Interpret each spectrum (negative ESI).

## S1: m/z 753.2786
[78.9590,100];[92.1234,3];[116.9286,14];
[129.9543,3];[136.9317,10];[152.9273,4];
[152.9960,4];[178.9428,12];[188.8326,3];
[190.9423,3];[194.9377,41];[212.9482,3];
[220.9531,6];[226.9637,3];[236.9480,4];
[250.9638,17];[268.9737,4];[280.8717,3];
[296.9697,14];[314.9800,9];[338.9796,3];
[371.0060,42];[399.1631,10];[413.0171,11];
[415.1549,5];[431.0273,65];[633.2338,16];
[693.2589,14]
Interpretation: No annotation. CE 27.5.

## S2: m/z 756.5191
[59.0139,1];[78.9590,45] [O3P-];[96.9694,6] [H2O4P-];
[113.0973,3] [C7H13O-];[152.9959,42] [C3H6O5P-];[171.1028,10] [C9H15O3-];
[195.1391,15] [C12H19O2-];[277.2173,23] [C18H29O2-];[278.2205,1];
[279.2325,8] [C18H31O2-];[280.2361,3];[281.2487,36] [C18H33O2-];
[282.2519,1];[295.2281,51] [C18H31O3-];[296.2319,4];
[460.2846,1];[756.5189,100] [precursor]
Interpretation: Ion C41H75NO9P-, likely [M-H]- of C41H76NO9P; structure open. Class: Glycerophospholipids. Estimated probability 0.99. CE 27.5.

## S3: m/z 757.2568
[59.0139,20] [C2H3O2-];[71.0138,13] [C3H3O2-];[73.0294,10] [C3H5O2-];
[81.0345,2];[83.0138,3];[85.0296,8] [C4H5O2-];
[89.0244,4] [C3H5O3-];[95.0137,4];[101.0244,12] [C4H5O3-];
[108.0217,94] [C6H4O2-•];[109.0295,53] [C6H5O2-];[113.0243,6] [C5H5O3-];
[123.0083,2];[151.0409,3];[152.0116,100] [C7H4O4-•];
[153.0194,30] [C7H5O4-];[163.0399,3];[315.0721,4];
[671.2570,5] [C31H43O16-];[713.2671,92] [C33H45O17-];[714.2704,7]
Interpretation: Ion C34H45O19-, likely [M-H]- of C34H46O19; structure open. Estimated probability 0.93. CE 27.5.

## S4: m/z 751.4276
[59.0138,28] [C2H3O2-];[71.0138,11] [C3H3O2-];[73.0294,7] [C3H5O2-];
[85.0293,4] [C4H5O2-];[89.0244,6] [C3H5O3-];[101.0244,9] [C4H5O3-];
[113.0242,5] [C5H5O3-];[389.2697,7] [C24H37O4-];[469.3696,9] [C31H49O3-];
[487.3791,15] [C31H51O4-];[503.3725,3];[647.4164,9] [C37H59O9-];
[665.4260,7] [C37H61O10-];[707.4384,100] [C39H63O11-];[708.4390,8]
Interpretation: Ion C40H63O13-, likely [M-H]- of C40H64O13; structure open. Estimated probability 0.97. CE 27.5.

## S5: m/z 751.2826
[59.0139,5] [C2H3O2-];[117.0347,6] [C8H5O-];[119.0502,81] [C8H7O-];
[145.0296,20] [C9H5O2-];[163.0401,100] [C9H7O3-];[164.0433,2];
[253.0508,4];[707.2930,13] [C35H47O15-]
Interpretation: Ion formula C36H47O17-; adduct and structure open. Estimated probability 0.94. CE 27.5.

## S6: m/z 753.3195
[57.0346,46] [C3H5O-];[59.0139,90] [C2H3O2-];[71.0138,19] [C3H3O2-];
[73.0294,3];[83.0138,3];[85.0295,7] [C4H5O2-];
[89.0244,17] [C3H5O3-];[96.9600,8];[99.0451,28] [C5H7O2-];
[101.0244,24] [C4H5O3-];[113.0245,7] [C5H5O3-];[119.0349,5] [C4H7O4-];
[125.0243,8] [C6H5O3-];[161.0455,4];[163.1129,35] [C11H15O-];
[221.1032,16] [C9H17O6-];[225.1133,2];[263.1133,4];
[303.1450,2];[305.0686,4];[365.1457,26] [C15H25O10-];
[387.1666,100] [C18H27O9-];[388.1713,5]
Interpretation: The ion is best explained as C33H53O19-. CE 27.5.

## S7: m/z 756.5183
[78.9591,55] [O3P-];[96.9695,6] [H2O4P-];[110.9853,2];
[152.9960,50] [C3H6O5P-];[171.0064,1];[171.1029,15] [C9H15O3-];
[195.1394,15] [C12H19O2-];[277.2175,33] [C18H29O2-];[278.2217,1];
[279.2329,10] [C18H31O2-];[280.2354,1];[281.2486,47] [C18H33O2-];
[282.2527,2];[294.2156,1];[295.2280,59] [C18H31O3-];
[653.4247,1];[756.5198,100] [precursor]
Interpretation: Ion C41H75NO9P-, likely [M-H]- of C41H76NO9P; structure open. Class: Glycerophospholipids. Estimated probability 0.99. CE 27.5.

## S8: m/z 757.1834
[55.0188,5] [C3H3O-];[57.0346,22] [C3H5O-];[59.0138,5] [C2H3O2-];
[71.0139,6] [C3H3O2-];[75.0086,5] [C2H3O3-];[83.0138,8] [C4H3O2-];
[85.0296,100] [C4H5O2-];[111.0090,19] [C5H3O3-];[121.0295,9] [C7H5O2-];
[123.0085,9];[129.0193,40] [C5H5O4-];[138.0322,16] [C7H6O3-•];
[147.0301,11] [C5H7O5-];[149.0245,32] [C8H5O3-];[153.0559,7] [C8H9O3-];
[164.0480,20] [C9H8O3-•];[166.9982,4];[173.0090,16] [C6H5O6-];
[182.0219,16] [C8H6O5-•];[191.0198,4] [C6H7O7-];[197.0457,28] [C9H9O5-];
[205.0507,5] [C11H9O4-];[223.0616,25] [C11H11O5-];[327.0719,8] [C14H15O9-];
[359.1008,6];[397.0786,9] [C17H17O11-];[433.1134,6] [C21H21O10-];
[489.1259,5] [C20H25O14-]
Interpretation: Ion C32H37O21-, likely [M-H]- of C32H38O21; structure open. Estimated probability 0.95. CE 27.5.

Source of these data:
Study organism: Glycine max
Instrument: Q Exactive
Study: Reference metabolome of Glycine max, several tissues, redundant spectra removed
